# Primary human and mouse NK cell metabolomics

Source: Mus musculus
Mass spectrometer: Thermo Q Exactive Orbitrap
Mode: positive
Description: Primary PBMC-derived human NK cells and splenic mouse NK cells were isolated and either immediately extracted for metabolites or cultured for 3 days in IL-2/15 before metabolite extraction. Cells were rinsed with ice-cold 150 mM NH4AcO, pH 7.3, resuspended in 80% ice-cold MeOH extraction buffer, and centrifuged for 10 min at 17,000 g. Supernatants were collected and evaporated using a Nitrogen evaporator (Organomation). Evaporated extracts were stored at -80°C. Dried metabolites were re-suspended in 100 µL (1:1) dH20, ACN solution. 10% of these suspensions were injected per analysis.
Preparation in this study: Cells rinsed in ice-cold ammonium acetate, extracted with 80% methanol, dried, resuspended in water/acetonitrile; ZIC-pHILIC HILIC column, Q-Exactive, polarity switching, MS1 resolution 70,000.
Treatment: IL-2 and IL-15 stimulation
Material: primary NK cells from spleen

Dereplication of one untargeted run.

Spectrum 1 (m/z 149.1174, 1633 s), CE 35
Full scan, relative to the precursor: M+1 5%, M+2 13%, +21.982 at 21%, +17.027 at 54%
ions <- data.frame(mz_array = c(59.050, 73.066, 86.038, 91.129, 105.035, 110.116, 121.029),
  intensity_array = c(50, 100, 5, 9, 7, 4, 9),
  ann = c("C3H7O+", "C4H9O+", NA, NA, NA, NA, NA))
C7H17O3+; most likely C7H16O3 as [M+H]+. No structure assigned. Likely class: Organooxygen compounds.
Candidates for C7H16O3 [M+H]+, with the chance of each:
  1-(1-methoxypropan-2-yloxy)propan-2-ol, COCC(C)OCC(C)O: 0.10
  2-(2-methoxypropoxy)propan-1-ol, COC(C)COC(C)CO: 0.03
  other: 0.87

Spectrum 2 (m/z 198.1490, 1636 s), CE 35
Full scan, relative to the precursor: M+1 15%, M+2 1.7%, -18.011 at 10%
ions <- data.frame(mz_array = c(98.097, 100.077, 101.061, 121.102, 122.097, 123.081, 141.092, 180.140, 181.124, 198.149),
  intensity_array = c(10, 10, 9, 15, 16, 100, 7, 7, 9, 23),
  ann = c("C6H12N+", "C5H10NO+", "C5H9O2+", "C9H13+", "C8H12N+", "C8H11O+", "C8H13O2+", "C11H18NO+", "C11H17O2+", "precursor"))
Ion formula C11H20NO2+; adduct and structure open.

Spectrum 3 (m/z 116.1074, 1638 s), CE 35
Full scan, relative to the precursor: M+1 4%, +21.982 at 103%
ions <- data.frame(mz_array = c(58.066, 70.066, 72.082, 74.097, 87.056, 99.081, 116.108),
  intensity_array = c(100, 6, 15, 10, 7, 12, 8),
  ann = c("C3H8N+", "C4H8N+", "C4H10N+", "C4H12N+", NA, "C6H11O+", "precursor"))
Ion formula C6H14NO+; adduct and structure open.

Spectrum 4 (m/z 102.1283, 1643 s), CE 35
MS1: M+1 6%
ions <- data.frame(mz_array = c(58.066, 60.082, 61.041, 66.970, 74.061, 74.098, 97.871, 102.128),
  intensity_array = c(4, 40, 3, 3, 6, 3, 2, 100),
  ann = c("C3H8N+", "C3H10N+", NA, NA, NA, "C4H12N+", NA, "precursor"))
Ion formula C6H16N+; adduct and structure open. Likely class: Organonitrogen compounds.

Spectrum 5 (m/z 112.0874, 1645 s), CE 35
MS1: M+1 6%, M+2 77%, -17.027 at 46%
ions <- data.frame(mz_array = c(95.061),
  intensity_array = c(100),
  ann = c("C5H7N2+"))
[M+H]+ of C5H9N3: Histamine, NCCc1c[nH]cn1, or an isomer much like it. Likely class: Organonitrogen compounds.
Candidates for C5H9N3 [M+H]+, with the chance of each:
  Histamine, NCCc1c[nH]cn1: 0.48
  other: 0.52

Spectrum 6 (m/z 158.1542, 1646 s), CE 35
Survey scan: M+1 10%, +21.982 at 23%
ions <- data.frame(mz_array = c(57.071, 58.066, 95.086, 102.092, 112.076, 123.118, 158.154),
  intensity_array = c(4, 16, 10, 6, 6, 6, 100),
  ann = c("C4H9+", "C3H8N+", "C7H11+", "C5H12NO+", NA, "C9H15+", "precursor"))
C9H20NO+; most likely C9H19NO as [M+H]+. No structure assigned.
Candidates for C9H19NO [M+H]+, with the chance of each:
  2,2,6,6-Tetramethyl-4-piperidinol, CC1(C)CC(O)CC(C)(C)N1: 0.42
  other: 0.58

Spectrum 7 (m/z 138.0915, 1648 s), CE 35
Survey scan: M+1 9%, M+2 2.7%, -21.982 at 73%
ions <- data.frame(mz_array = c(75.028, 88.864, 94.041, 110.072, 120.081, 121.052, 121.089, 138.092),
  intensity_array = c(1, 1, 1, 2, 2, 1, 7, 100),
  ann = c(NA, NA, NA, NA, "C8H10N+", NA, NA, "precursor"))
Ion formula C8H12NO+; adduct and structure open.
Candidates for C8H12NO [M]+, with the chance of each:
  1-hydroxy-3,4,5-trimethylpyridin-1-ium, Cc1c[n+](O)cc(C)c1C: 0.13
  1-hydroxy-2,3,6-trimethylpyridin-1-ium, Cc1ccc(C)[n+](O)c1C: 0.08
  1-hydroxy-2,4,6-trimethylpyridin-1-ium, Cc1cc(C)[n+](O)c(C)c1: 0.05
  1-hydroxy-2,4,5-trimethylpyridin-1-ium, Cc1cc(C)[n+](O)cc1C: 0.04
  1-hydroxy-2,3,4-trimethylpyridin-1-ium, Cc1cc[n+](O)c(C)c1C: 0.04
  other: 0.66

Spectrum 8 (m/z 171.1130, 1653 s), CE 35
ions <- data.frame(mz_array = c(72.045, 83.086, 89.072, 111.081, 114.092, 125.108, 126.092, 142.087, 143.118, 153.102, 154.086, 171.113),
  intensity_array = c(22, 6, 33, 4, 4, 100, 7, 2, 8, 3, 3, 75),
  ann = c("C3H6NO+", "C6H11+", "C3H9N2O+", NA, NA, "C7H13N2+", "C7H12NO+", NA, "C7H15N2O+", NA, NA, "precursor"))
Ion formula C8H15N2O2+; adduct and structure open.

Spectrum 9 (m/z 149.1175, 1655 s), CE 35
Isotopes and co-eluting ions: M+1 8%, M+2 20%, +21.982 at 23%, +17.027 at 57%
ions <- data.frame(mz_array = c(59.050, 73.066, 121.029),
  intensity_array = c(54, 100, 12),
  ann = c("C3H7O+", "C4H9O+", NA))
C7H17O3+; most likely C7H16O3 as [M+H]+. No structure assigned. Likely class: Organooxygen compounds.
Candidates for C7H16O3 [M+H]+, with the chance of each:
  1-(1-methoxypropan-2-yloxy)propan-2-ol, COCC(C)OCC(C)O: 0.11
  2-(2-methoxypropoxy)propan-1-ol, COC(C)COC(C)CO: 0.03
  other: 0.86

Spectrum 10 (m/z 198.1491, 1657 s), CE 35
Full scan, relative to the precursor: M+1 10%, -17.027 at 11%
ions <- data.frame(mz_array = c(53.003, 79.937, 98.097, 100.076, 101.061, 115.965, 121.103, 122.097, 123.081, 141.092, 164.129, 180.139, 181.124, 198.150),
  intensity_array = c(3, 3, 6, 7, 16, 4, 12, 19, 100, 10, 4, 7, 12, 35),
  ann = c(NA, NA, "C6H12N+", "C5H10NO+", "C5H9O2+", NA, "C9H13+", "C8H12N+", "C8H11O+", "C8H13O2+", NA, "C11H18NO+", "C11H17O2+", "precursor"))
Ion formula C11H20NO2+; adduct and structure open.

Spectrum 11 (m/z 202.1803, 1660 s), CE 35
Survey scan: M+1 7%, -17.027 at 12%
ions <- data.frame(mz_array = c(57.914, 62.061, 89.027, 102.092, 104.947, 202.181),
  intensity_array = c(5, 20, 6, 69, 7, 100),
  ann = c(NA, "C2H8NO+", NA, "C5H12NO+", NA, "precursor"))
Ion formula C11H24NO2+; adduct and structure open.
Candidates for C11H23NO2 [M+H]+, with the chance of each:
  4-Hydroxy-1-(2-hydroxyethyl)-2,2,6,6-tetramethylpiperidine, CC1(C)CC(O)CC(C)(C)N1CCO: 0.20
  other: 0.80

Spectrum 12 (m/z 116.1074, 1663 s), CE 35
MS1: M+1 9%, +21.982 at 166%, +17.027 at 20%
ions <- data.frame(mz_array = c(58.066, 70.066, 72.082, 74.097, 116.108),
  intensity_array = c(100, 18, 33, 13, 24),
  ann = c("C3H8N+", "C4H8N+", "C4H10N+", "C4H12N+", "precursor"))
Ion formula C6H14NO+; adduct and structure open.
